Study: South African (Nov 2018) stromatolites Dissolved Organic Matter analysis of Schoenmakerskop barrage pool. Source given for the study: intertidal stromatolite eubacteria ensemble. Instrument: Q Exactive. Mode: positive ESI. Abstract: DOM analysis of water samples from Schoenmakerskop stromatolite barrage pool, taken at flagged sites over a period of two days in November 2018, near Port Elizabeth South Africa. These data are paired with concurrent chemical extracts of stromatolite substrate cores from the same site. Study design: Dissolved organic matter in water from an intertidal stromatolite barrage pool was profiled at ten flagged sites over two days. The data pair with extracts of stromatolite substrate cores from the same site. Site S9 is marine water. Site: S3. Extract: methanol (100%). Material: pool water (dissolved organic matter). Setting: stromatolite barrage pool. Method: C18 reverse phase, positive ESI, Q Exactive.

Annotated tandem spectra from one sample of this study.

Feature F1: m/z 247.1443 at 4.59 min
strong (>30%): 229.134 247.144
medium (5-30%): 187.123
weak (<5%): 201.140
Fragments: 229.134 C14H17N2O+, 187.123 C12H15N2+. Composition C14H19N2O2+; not identified further. Class: Benzimidazoles.

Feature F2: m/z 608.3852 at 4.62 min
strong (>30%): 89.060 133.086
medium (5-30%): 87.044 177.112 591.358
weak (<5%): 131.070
Formula C26H54O14, ion [M+NH4]+. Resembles HO-PEG13-OH (OCCOCCOCCOCCOCCOCCOCCOCCOCCOCCOCCOCCOCCO) but not peak for peak; possibly an isomer.

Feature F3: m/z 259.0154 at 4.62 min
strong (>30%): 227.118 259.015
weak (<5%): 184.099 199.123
No confident match or formula.

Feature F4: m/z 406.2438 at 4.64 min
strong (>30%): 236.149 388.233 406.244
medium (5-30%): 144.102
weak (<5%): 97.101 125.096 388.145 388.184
Fragment formulas: 388.233 C19H34NO7+, 236.149 C10H22NO5+, 144.102 C7H14NO2+, 125.096 C8H13O+, 97.101 C7H13+. Likely formula C19H35NO8 ([M+H]+, ion C19H36NO8+). Class: Fatty Acyls.

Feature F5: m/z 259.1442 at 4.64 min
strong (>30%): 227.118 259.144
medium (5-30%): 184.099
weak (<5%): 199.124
Peaks explained: 227.118 C14H15N2O+, 199.124 C13H15N2+. Likely formula C15H18N2O2 ([M+H]+, ion C15H19N2O2+).

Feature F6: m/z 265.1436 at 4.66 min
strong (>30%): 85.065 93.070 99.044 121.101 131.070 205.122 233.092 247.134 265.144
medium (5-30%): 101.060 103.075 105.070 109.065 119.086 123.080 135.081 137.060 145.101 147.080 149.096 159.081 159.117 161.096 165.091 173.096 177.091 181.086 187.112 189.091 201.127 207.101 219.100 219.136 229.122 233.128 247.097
Peaks explained: 247.134 C15H19O3+, 131.070 C6H11O3+, 99.044 C5H7O2+, 85.065 C5H9O+. Composition C15H21O4+; not identified further.

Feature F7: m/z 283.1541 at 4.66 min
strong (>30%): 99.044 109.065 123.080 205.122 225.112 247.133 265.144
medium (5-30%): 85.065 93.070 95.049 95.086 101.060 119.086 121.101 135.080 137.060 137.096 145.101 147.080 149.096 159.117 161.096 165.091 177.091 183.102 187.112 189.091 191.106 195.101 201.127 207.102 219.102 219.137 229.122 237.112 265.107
No annotation.

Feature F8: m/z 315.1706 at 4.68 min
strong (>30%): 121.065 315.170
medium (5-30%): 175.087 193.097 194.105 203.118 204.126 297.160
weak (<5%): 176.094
Fragment formulas: 203.118 C12H15N2O+, 193.097 C10H13N2O2+, 175.087 C10H11N2O+, 121.065 C8H9O+. Likely formula C18H22N2O3 ([M+H]+, ion C18H23N2O3+).

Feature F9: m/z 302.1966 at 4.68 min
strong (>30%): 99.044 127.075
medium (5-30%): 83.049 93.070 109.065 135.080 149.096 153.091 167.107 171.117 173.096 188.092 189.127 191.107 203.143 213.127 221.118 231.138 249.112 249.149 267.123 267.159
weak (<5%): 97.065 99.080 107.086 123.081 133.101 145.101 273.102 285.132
Assigned ions: 267.159 C15H23O4+, 231.138 C15H19O2+, 127.075 C7H11O2+, 99.044 C5H7O2+. Likely formula C15H24O5 ([M+NH4]+, ion C15H28NO5+).
Structure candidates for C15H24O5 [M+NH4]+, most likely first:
- 14-hydroxypentadecane-2,5,8,11-tetrone, CC(=O)CCC(=O)CCC(=O)CCC(=O)CCC(C)O, p=15%
- none of these, p=85%

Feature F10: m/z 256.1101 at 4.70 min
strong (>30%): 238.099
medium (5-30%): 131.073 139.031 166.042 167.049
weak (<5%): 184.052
Fragment formulas: 238.099 C13H17ClNO+, 166.042 C9H9ClN+, 139.031 C8H8Cl+. Radafaxine, CC1NC(C)(C)COC1(O)c1cccc(Cl)c1 or a close isomer (C13H18ClNO2, [M+H]+).
Structure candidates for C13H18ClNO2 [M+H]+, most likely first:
- Radafaxine, CC1NC(C)(C)COC1(O)c1cccc(Cl)c1, p=10%
- hydroxybupropion, CC(NC(C)(C)CO)C(=O)c1cccc(Cl)c1, p=3%
- none of these, p=87%

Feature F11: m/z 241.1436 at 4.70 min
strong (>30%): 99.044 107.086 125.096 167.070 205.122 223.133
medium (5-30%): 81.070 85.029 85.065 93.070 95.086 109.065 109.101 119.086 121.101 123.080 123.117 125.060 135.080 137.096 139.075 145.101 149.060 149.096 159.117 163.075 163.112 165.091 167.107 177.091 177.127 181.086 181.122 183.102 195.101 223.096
Peaks explained: 223.133 C13H19O3+, 205.122 C13H17O2+. Likely formula C13H20O4 ([M+H]+, ion C13H21O4+).

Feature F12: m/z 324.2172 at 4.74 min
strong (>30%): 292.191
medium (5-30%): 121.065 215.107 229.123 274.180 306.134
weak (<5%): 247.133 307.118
Assigned ions: 292.191 C17H26NO3+, 229.123 C15H17O2+, 121.065 C8H9O+. Tentative composition C18H30NO4+.

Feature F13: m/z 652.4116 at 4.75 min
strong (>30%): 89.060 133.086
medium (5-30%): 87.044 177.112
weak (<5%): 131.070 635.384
Assigned ions: 177.112 C8H17O4+, 133.086 C6H13O3+, 131.070 C6H11O3+, 89.060 C4H9O2+, 87.044 C4H7O2+. [M+NH4]+ of C28H58O15. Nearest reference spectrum HO-PEG14-OH, OCCOCCOCCOCCOCCOCCOCCOCCOCCOCCOCCOCCOCCOCCO; the fit is partial, so an isomer is as likely.

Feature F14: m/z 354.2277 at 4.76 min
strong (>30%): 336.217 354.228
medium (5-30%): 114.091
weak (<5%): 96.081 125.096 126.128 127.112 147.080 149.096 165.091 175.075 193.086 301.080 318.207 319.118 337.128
Fragments: 336.217 C19H30NO4+, 193.086 C11H13O3+, 165.091 C10H13O2+, 114.091 C6H12NO+. Likely formula C19H31NO5 ([M+H]+, ion C19H32NO5+).

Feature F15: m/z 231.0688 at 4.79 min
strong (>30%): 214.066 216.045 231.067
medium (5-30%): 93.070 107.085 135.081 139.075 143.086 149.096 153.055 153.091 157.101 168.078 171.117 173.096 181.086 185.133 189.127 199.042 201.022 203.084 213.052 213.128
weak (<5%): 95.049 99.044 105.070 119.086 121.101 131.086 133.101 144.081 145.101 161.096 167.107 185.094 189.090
Assigned ions: 201.022 C8H9O4S+, 199.042 C9H11O3S+, 153.055 C8H9O3+, 135.081 C9H11O+. Likely formula C10H14O4S ([M+H]+, ion C10H15O4S+).
Structure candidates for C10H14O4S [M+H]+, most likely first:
- 1,2,3-trimethoxy-5-methylsulfinylbenzene, COc1cc(S(C)=O)cc(OC)c1OC, p=14%
- COc1cc(OC)c([S+](C)[O-])cc1OC (in silico), p=9%
- COc1cc([S+](C)[O-])c(C)c(O)c1OC (in silico), p=3%
- none of these, p=74%

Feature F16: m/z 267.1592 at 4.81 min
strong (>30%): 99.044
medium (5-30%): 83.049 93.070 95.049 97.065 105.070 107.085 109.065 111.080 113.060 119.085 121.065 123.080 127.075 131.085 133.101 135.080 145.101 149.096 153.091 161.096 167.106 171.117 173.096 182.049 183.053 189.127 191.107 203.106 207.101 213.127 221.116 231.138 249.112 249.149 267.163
Fragment formulas: 231.138 C15H19O2+, 189.127 C13H17O+, 173.096 C12H13O+, 127.075 C7H11O2+, 109.065 C7H9O+, 99.044 C5H7O2+. Composition C15H23O4+; not identified further.

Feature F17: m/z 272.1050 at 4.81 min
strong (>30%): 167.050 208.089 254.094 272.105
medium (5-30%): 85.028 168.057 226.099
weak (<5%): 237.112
Fragments: 254.094 C13H17ClNO2+, 226.099 C12H17ClNO+, 208.089 C12H15ClN+. Likely formula C13H18ClNO3 ([M+H]+, ion C13H19ClNO3+). Class: Carboxylic acids and derivatives.
Structure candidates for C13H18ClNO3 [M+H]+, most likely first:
- CCC(NC(C)C(O)c1ccc(Cl)cc1)C(=O)O, p=47%
- CCC(NCC(O)c1ccc(Cl)c(C)c1)C(=O)O, p=3%
- none of these, p=50%

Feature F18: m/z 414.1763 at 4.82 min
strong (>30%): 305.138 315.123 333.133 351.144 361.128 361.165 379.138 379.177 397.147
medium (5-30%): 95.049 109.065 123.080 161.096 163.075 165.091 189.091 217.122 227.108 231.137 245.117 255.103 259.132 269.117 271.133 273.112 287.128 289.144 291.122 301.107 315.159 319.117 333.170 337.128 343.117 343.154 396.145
Fragments: 379.138 C19H23O8+, 351.144 C18H23O7+, 333.133 C18H21O6+. Likely formula C19H24O9 ([M+NH4]+, ion C19H28NO9+).
